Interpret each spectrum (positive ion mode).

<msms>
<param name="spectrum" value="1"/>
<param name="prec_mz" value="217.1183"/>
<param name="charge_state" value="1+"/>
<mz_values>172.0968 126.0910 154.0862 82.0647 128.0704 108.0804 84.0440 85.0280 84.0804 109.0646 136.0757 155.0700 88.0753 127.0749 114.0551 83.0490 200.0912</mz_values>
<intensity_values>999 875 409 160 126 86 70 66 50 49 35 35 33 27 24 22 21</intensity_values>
<assignment>"C8H14NO3+ (CH3NO lost)" "C7H12NO+ (C2H5NO3 lost)" "C8H12NO2+ (CH5NO2 lost)" "C5H8N+ (C4H9NO4 lost)" "C6H10NO2+ (C3H7NO2 lost)" "C7H10N+ (C2H7NO4 lost)" "C4H6NO+ (C5H11NO3 lost)" "C4H5O2+ (C5H12N2O2 lost)" "C5H10N+ (C4H7NO4 lost)" "C7H9O+ (C2H8N2O3 lost)" "" "" "" "" "" "" ""</assignment>
</msms>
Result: The ion is C9H17N2O4+. Eluted at 111 s.

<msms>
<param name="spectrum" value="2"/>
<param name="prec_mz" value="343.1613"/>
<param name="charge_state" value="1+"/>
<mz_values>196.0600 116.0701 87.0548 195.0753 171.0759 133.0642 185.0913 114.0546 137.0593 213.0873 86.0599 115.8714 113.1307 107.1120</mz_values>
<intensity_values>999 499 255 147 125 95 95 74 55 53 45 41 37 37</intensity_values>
<assignment>"C9H10NO4+ (C5H13N3O2 lost)" "C5H10NO2+" "C3H7N2O+" "C9H11N2O3+ (C5H12N2O3 lost)" "C7H11N2O3+ (C7H12N2O3 lost)" "C9H9O+" "C8H13N2O3+ (C6H10N2O3 lost)" "C5H8NO2+" "C8H9O2+" "C9H13N2O4+ (C5H10N2O2 lost)" "C4H8NO+" "" "" ""</assignment>
</msms>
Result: Likely formula C14H22N4O6 ([M+H]+, ion C14H23N4O6+). Eluted at 116 s.
Ranked candidates for C14H22N4O6 [M+H]+: CC(=O)NC(C)C(=O)NC(CC(N)=O)C(=O)N1CCCC1C(=O)O (in silico), p=0.20 | something else, p=0.80

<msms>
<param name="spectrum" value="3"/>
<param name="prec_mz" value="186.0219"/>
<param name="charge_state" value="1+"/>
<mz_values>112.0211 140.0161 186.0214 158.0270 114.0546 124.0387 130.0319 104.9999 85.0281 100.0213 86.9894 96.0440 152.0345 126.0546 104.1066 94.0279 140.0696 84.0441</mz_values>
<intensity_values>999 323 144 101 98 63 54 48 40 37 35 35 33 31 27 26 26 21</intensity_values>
<assignment>"C5H6NS+ (C2H2O3 lost)" "C6H6NOS+ (CH2O2 lost)" "C7H8NO3S+ (precursor)" "C6H8NO2S+ (CO lost)" "C5H8NO2+ (C2OS lost)" "C6H6NO2+ (CH2OS lost)" "C5H8NOS+ (C2O2 lost)" "C3H5O2S+ (C4H3NO lost)" "" "" "" "" "" "" "" "" "" ""</assignment>
</msms>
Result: The ion is C7H8NO3S+. Likely class: Carboxylic acids and derivatives. Eluted at 122 s.

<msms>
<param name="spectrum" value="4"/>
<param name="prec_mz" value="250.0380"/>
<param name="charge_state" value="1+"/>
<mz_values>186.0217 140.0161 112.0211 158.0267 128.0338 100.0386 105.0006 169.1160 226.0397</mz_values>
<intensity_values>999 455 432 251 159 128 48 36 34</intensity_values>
<assignment>"C7H8NO3S+ (CH2O2 + H2O lost)" "C6H6NOS+ (C2H6O5 lost)" "C5H6NS+ (C3H6O6 lost)" "C6H8NO2S+ (C2H4O4 lost)" "C5H6NO3+ (C3H6O3S lost)" "C4H6NO2+ (C4H6O4S lost)" "C3H5O2S+ (C5H7NO4 lost)" "" ""</assignment>
</msms>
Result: Likely formula C8H11NO6S ([M+H]+, ion C8H12NO6S+). Eluted at 126 s.
Ranked candidates for C8H11NO6S [M+H]+: 2-(2-carboxyethyl)-1,3-thiazolidine-2,4-dicarboxylic acid, O=C(O)CCC1(C(=O)O)NC(C(=O)O)CS1, p=0.30 | O=C(O)CCC(=NC(CS)C(=O)O)C(=O)O (in silico), p=0.06 | something else, p=0.64

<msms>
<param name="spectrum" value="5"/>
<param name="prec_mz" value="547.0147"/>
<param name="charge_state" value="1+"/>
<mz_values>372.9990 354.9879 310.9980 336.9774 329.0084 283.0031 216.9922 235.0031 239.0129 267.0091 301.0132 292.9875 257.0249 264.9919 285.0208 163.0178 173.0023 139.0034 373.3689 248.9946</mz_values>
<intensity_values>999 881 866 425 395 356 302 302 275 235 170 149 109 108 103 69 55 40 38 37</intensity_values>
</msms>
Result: No annotation. Eluted at 128 s.

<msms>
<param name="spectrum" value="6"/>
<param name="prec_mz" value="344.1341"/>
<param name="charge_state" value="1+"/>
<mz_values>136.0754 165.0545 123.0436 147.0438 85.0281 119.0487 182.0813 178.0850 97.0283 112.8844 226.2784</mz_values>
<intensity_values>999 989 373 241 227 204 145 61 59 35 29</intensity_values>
<assignment>"C8H10NO+" "C9H9O3+ (C6H13NO5 lost)" "C7H7O2+" "C9H7O2+ (C6H15NO6 lost)" "C4H5O2+" "C8H7O+" "C9H12NO3+ (C6H10O5 lost)" "C10H12NO2+ (C5H10O6 lost)" "C5H5O2+" "" ""</assignment>
</msms>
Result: The ion is C15H22NO8+. Eluted at 157 s.

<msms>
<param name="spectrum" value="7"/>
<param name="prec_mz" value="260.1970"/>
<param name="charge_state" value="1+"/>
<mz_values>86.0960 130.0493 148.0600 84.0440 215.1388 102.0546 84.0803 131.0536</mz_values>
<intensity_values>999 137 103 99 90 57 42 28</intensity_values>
<assignment>"C5H12N+ (C7H14N2O3 lost)" "C5H8NO3+ (C7H18N2 lost)" "" "C4H6NO+ (C8H20N2O2 lost)" "C10H19N2O3+ (C2H7N lost)" "C4H8NO2+ (C8H18N2O lost)" "C5H10N+ (C7H16N2O3 lost)" ""</assignment>
</msms>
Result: Likely formula C12H25N3O3 ([M+H]+, ion C12H26N3O3+). Eluted at 160 s.
Ranked candidates for C12H25N3O3 [M+H]+: isoleucyl-lysine, CCC(C)C(N)C(=O)NC(CCCCN)C(=O)O, p=0.17 | leucyllysine, CC(C)CC(N)C(=O)NC(CCCCN)C(=O)O, p=0.10 | H-Lys-Leu-OH, CC(C)CC(NC(=O)C(N)CCCCN)C(=O)O, p=0.04 | Lysyl-Isoleucine, CCC(C)C(NC(=O)C(N)CCCCN)C(=O)O, p=0.04 | something else, p=0.65

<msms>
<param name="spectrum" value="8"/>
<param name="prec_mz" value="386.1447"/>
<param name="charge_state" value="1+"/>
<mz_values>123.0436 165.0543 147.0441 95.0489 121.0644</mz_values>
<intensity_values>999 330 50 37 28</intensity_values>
<assignment>"C7H7O2+" "C9H9O3+" "C9H7O2+" "" ""</assignment>
</msms>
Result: The ion is C17H24NO9+. Eluted at 161 s.

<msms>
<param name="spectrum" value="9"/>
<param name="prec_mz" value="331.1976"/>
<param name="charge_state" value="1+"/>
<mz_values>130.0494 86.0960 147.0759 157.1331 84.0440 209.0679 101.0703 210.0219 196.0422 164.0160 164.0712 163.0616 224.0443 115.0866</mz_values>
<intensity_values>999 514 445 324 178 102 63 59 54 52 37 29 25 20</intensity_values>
<assignment>"C5H8NO3+" "C5H12N+" "C5H11N2O3+ (C9H16N2O2 lost)" "C8H17N2O+ (C6H10N2O4 lost)" "C4H6NO+" "" "C4H9N2O+" "" "" "" "" "" "" ""</assignment>
</msms>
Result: Likely formula C14H26N4O5 ([M+H]+, ion C14H27N4O5+). Likely class: Polypeptides. Eluted at 169 s.
Ranked candidates for C14H26N4O5 [M+H]+: Ala-Leu-Gln, CC(C)CC(NC(=O)C(C)N)C(=O)NC(CCC(N)=O)C(=O)O, p=0.25 | Ala-Ile-Gln, CCC(C)C(NC(=O)C(C)N)C(=O)NC(CCC(N)=O)C(=O)O, p=0.11 | something else, p=0.64

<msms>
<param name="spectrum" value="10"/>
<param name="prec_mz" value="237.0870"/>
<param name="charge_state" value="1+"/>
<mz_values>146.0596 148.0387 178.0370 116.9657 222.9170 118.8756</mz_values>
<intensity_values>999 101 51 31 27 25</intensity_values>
<assignment>"C9H8NO+ (C2H5NO3 lost)" "C8H6NO2+ (C3H7NO2 lost)" "" "" "" ""</assignment>
</msms>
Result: Likely formula C11H12N2O4 ([M+H]+, ion C11H13N2O4+). Eluted at 169 s.
Ranked candidates for C11H12N2O4 [M+H]+: Formylkynurenine, NC(CC(=O)c1ccccc1NC=O)C(=O)O, p=0.33 | something else, p=0.67

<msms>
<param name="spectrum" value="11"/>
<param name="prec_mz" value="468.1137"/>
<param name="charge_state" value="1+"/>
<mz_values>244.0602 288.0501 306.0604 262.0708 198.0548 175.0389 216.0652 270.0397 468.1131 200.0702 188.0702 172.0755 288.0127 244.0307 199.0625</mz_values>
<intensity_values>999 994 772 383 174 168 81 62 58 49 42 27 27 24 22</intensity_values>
<assignment>"C13H10NO4+" "C14H10NO6+ (C6H12O6 lost)" "C14H12NO7+ (C6H10O5 lost)" "C13H12NO5+" "C12H8NO2+" "C10H7O3+" "C12H10NO3+" "C14H8NO5+ (C6H14O7 lost)" "C20H22NO12+ (precursor)" "C12H10NO2+" "C11H10NO2+" "" "" "" ""</assignment>
</msms>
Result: Ion formula probably C20H22NO12+. Eluted at 170 s.

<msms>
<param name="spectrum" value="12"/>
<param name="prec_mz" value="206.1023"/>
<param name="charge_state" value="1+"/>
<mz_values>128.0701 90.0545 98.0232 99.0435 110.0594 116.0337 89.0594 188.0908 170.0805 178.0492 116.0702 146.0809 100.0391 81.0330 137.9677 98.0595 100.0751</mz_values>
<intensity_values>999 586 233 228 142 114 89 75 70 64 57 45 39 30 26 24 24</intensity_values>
<assignment>"C6H10NO2+ (C2H6O3 lost)" "C3H8NO2+ (C5H8O3 lost)" "C4H4NO2+ (C4H12O3 lost)" "C5H7O2+ (C3H9NO3 lost)" "C6H8NO+ (C2H8O4 lost)" "C4H6NO3+ (C4H10O2 lost)" "C4H9O2+ (C4H7NO3 lost)" "C8H14NO4+ (H2O lost)" "C8H12NO3+ (2 H2O lost)" "" "C5H10NO2+ (C3H6O3 lost)" "C6H12NO3+ (C2H4O2 lost)" "" "" "" "" ""</assignment>
</msms>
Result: Likely formula C8H15NO5 ([M+H]+, ion C8H16NO5+). Eluted at 173 s.
Ranked candidates for C8H15NO5 [M+H]+: 3-[(2,3-dihydroxy-3-methylbutanoyl)amino]propanoic acid, CC(C)(O)C(O)C(=O)NCCC(=O)O, p=0.39 | 3-[(2,4-dihydroxy-3-methylbutanoyl)amino]propanoic acid, CC(CO)C(O)C(=O)NCCC(=O)O, p=0.09 | something else, p=0.52

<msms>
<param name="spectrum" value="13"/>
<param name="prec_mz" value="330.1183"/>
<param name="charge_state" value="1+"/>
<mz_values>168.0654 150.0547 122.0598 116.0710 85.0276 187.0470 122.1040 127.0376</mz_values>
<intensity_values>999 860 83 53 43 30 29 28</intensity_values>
<assignment>"C8H10NO3+ (C6H10O5 lost)" "C8H8NO2+ (C6H12O6 lost)" "C7H8NO+" "C5H10NO2+" "C4H5O2+" "" "" ""</assignment>
</msms>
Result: The ion is C14H20NO8+. Eluted at 173 s.

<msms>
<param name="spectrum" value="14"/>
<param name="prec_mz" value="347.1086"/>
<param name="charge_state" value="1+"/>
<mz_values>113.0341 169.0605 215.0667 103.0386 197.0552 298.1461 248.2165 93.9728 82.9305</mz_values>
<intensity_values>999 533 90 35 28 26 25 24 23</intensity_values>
<assignment>"C4H5N2O2+" "C7H9N2O3+ (C6H10O6 lost)" "" "" "" "" "" "" ""</assignment>
</msms>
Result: Likely formula C13H18N2O9 ([M+H]+, ion C13H19N2O9+). Eluted at 174 s.

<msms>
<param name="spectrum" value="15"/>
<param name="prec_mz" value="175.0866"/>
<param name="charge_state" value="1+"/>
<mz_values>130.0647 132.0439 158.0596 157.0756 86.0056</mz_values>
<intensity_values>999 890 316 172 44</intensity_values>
<assignment>"C9H8N+ (CH3NO lost)" "C8H6NO+ (C2H5N lost)" "C10H8NO+ (NH3 lost)" "C10H9N2+ (H2O lost)" ""</assignment>
</msms>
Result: The ion is C10H11N2O+. Eluted at 175 s.

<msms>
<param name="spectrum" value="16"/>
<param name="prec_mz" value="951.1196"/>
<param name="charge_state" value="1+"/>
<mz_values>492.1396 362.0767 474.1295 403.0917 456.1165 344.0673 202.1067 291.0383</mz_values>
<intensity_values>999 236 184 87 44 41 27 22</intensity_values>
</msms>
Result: No annotation. Eluted at 180 s.

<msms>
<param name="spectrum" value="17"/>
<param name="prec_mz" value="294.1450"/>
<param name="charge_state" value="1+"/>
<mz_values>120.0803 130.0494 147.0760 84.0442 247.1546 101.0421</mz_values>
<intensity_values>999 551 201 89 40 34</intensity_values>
<assignment>"C8H10N+ (C6H10N2O4 lost)" "C5H8NO3+ (C9H12N2O lost)" "C5H11N2O3+ (C9H9NO lost)" "C4H6NO+" "" ""</assignment>
</msms>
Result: Phe-Gln, NC(=O)CCC(NC(=O)C(N)Cc1ccccc1)C(=O)O or a close isomer (C14H19N3O4, [M+H]+). Likely class: Carboxylic acids and derivatives. Eluted at 181 s.
Ranked candidates for C14H19N3O4 [M+H]+: Phe-Gln, NC(=O)CCC(NC(=O)C(N)Cc1ccccc1)C(=O)O, p=0.91 | something else, p=0.09

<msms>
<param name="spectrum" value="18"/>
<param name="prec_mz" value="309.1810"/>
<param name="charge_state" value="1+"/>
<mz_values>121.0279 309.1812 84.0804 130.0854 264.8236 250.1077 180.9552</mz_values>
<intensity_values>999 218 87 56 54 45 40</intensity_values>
<assignment>"C7H5O2+ (C9H20N2O2 lost)" "C16H25N2O4+ (precursor)" "C5H10N+" "C6H12NO2+ (C10H13NO2 lost)" "" "" ""</assignment>
</msms>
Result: The ion is C16H25N2O4+. Eluted at 184 s.

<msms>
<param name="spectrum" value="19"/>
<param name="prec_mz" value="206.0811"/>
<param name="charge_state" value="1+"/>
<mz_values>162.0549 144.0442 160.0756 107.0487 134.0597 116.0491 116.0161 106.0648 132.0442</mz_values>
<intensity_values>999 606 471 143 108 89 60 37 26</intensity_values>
<assignment>"C9H8NO2+ (C2H4O lost)" "C9H6NO+ (C2H6O2 lost)" "C10H10NO+ (CH2O2 lost)" "C7H7O+ (C4H5NO2 lost)" "C8H8NO+ (C3H4O2 lost)" "C8H6N+ (C3H6O3 lost)" "" "" ""</assignment>
</msms>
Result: Likely formula C11H11NO3 ([M+H]+, ion C11H12NO3+). Eluted at 185 s.

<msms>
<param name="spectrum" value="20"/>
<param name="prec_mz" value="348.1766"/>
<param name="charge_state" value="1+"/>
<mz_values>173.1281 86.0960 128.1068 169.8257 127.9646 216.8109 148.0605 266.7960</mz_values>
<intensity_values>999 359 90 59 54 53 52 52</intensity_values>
<assignment>"C8H17N2O2+ (C6H9NO5 lost)" "C5H12N+" "C7H14NO+" "" "" "" "C5H10NO4+" ""</assignment>
</msms>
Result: Likely formula C14H25N3O7 ([M+H]+, ion C14H26N3O7+). Eluted at 186 s.
Ranked candidates for C14H25N3O7 [M+H]+: Ser-Leu-Glu, CC(C)CC(NC(=O)C(N)CO)C(=O)NC(CCC(=O)O)C(=O)O, p=0.06 | Ser-Ile-Glu, CCC(C)C(NC(=O)C(N)CO)C(=O)NC(CCC(=O)O)C(=O)O, p=0.04 | something else, p=0.90

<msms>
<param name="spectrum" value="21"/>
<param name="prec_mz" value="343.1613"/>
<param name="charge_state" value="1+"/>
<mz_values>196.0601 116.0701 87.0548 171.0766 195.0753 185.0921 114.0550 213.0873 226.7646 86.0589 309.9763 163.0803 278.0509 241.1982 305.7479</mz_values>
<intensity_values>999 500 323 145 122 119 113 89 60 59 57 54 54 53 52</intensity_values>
<assignment>"C9H10NO4+ (C5H13N3O2 lost)" "C5H10NO2+" "C3H7N2O+" "C7H11N2O3+ (C7H12N2O3 lost)" "C9H11N2O3+ (C5H12N2O3 lost)" "C8H13N2O3+ (C6H10N2O3 lost)" "C5H8NO2+" "" "" "C4H8NO+" "" "" "" "" ""</assignment>
</msms>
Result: Likely formula C14H22N4O6 ([M+H]+, ion C14H23N4O6+). Eluted at 191 s.
Ranked candidates for C14H22N4O6 [M+H]+: CC(=O)NC(C)C(=O)NC(CC(N)=O)C(=O)N1CCCC1C(=O)O (in silico), p=0.20 | something else, p=0.80

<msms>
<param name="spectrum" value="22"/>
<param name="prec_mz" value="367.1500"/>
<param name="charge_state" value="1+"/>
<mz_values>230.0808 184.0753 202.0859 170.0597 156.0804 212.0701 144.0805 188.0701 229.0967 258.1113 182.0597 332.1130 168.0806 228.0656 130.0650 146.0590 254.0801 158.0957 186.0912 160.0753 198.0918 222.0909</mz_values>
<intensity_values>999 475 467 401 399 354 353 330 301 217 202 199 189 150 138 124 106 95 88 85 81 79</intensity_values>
<assignment>"C13H12NO3+ (C4H11NO4 lost)" "C12H10NO+ (C5H13NO6 lost)" "C12H12NO2+ (C5H11NO5 lost)" "C11H8NO+ (C6H15NO6 lost)" "C11H10N+" "" "C10H10N+" "C11H10NO2+ (C6H13NO5 lost)" "C13H13N2O2+ (C4H10O5 lost)" "C15H16NO3+ (C2H7NO4 lost)" "C12H8NO+ (C5H15NO6 lost)" "" "C12H10N+ (C5H13NO7 lost)" "" "C9H8N+" "C9H8NO+" "" "C11H12N+" "C12H12NO+ (C5H11NO6 lost)" "C10H10NO+" "" "C15H12NO+ (C2H11NO6 lost)"</assignment>
</msms>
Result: Tentative: 1-beta-D-Glucopyranosyl-L-tryptophan (C17H22N2O7, [M+H]+), c1ccc2c(c1)c(CC(N)C(=O)O)cn2C1OC(CO)C(O)C(O)C1O, or a close isomer. Eluted at 197 s.

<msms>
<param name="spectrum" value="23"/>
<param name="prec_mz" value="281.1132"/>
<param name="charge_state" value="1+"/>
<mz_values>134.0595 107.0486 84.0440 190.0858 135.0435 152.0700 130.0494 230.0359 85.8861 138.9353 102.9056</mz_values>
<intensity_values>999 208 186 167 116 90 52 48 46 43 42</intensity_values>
<assignment>"C8H8NO+ (C5H9NO4 lost)" "C7H7O+ (C6H10N2O4 lost)" "C4H6NO+ (C9H11NO4 lost)" "C11H12NO2+ (C2H5NO3 lost)" "C8H7O2+ (C5H10N2O3 lost)" "C8H10NO2+ (C5H7NO3 lost)" "C5H8NO3+ (C8H9NO2 lost)" "" "" "" ""</assignment>
</msms>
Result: Likely formula C13H16N2O5 ([M+H]+, ion C13H17N2O5+). Eluted at 202 s.
Ranked candidates for C13H16N2O5 [M+H]+: NC(CCC(=O)NCc1ccc(C(=O)O)cc1)C(=O)O, p=0.20 | NC(CCC(=O)NCC(=O)c1ccc(O)cc1)C(=O)O (in silico), p=0.13 | 2-[[4-(aminomethyl)benzoyl]amino]pentanedioic acid, NCc1ccc(C(=O)NC(CCC(=O)O)C(=O)O)cc1, p=0.04 | something else, p=0.63

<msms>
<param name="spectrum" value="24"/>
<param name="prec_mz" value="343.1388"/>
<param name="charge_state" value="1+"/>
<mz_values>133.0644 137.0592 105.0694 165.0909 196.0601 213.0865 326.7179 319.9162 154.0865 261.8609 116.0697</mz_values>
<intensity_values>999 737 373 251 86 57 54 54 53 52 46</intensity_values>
<assignment>"C9H9O+" "C8H9O2+" "C8H9+" "C10H13O2+ (C6H10O6 lost)" "" "" "" "" "" "" ""</assignment>
</msms>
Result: The ion is C16H23O8+. Eluted at 220 s.

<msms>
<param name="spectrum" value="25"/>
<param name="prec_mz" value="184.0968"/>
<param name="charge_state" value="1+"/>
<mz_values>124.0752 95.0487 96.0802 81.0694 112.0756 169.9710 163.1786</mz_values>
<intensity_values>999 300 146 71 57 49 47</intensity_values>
<assignment>"C7H10NO+ (C2H4O2 lost)" "C6H7O+ (C3H7NO2 lost)" "C6H10N+ (C3H4O3 lost)" "C6H9+ (C3H5NO3 lost)" "C6H10NO+ (C3H4O2 lost)" "" ""</assignment>
</msms>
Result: The ion is C9H14NO3+. May be an in-source fragment. Eluted at 234 s.

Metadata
MS platform: Orbitrap Fusion
Study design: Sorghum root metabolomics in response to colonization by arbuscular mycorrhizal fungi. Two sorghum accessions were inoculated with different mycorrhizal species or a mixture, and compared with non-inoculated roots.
Run type: pooled QC
Method: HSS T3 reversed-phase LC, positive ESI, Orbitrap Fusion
Data set: Sorghum Root Metabolomics
